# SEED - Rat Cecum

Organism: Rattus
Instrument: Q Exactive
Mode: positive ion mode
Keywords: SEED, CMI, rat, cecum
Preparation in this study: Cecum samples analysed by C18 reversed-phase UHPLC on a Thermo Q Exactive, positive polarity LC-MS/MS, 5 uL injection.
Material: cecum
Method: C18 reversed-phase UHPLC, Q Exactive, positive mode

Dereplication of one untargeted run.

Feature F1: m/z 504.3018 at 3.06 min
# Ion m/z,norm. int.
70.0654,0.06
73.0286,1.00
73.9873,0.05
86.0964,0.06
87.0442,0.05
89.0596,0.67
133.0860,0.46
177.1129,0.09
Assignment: Ion C21H46NO12+, likely [M+NH4]+ of C21H42O12; structure open. Confidence 0.93.

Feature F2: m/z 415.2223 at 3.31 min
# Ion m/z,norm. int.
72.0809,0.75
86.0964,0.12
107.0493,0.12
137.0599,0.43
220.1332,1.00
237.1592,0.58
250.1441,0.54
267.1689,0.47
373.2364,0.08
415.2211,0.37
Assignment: Ion C23H31N2O5+, likely [M+H]+ of C23H30N2O5; structure open. Class: Phenols. Confidence 0.95.
Structure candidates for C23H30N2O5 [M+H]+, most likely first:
- COc1cc(CCC(=O)NCCCCNC(=O)CCc2ccc(O)cc2)ccc1O (in silico) (0.20)
- not listed (0.80)

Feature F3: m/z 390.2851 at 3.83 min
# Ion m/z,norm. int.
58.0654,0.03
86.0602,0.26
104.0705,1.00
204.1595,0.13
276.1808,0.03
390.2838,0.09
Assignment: The ion is best explained as C20H40NO6+.

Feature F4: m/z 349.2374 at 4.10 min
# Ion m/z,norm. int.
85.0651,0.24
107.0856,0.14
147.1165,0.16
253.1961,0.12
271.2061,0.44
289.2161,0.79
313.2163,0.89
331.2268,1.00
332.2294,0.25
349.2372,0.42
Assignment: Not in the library, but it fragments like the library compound (C=CC1(C)CC(O)C2(CCC3C(C)(C(=O)O)CCCC3(C)C2=O)C1) offset by +14.0157 = +CH2. (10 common, 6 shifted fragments) So [M+H]+ of C21H32O4. The formula is firmer than the structure.

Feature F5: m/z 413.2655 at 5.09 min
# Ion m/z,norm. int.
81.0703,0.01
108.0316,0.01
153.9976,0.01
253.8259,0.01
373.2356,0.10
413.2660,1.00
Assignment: Ion formula C24H38NaO4+; adduct and structure open. Confidence 0.93.
Structure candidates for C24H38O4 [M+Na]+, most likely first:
- C=CCOC(=O)C1(C)CCCC2(C)C1CCC13CC(C)(CCC21)C(O)C3CO (0.27)
- not listed (0.73)

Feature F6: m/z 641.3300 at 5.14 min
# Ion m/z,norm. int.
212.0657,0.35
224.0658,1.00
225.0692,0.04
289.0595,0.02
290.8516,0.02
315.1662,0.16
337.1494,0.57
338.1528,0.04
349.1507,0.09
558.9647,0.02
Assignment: No confident match or formula.

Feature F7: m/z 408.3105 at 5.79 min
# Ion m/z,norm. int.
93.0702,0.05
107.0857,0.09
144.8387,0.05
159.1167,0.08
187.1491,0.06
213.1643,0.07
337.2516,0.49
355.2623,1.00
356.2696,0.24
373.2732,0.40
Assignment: Ion formula C24H42NO4+; adduct and structure open. Confidence 1.00.

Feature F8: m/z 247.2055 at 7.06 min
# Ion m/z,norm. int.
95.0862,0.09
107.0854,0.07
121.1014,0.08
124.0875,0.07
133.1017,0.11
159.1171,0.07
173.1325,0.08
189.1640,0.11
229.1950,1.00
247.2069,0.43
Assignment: Ion formula C17H27O+; adduct and structure open. Confidence 1.00.
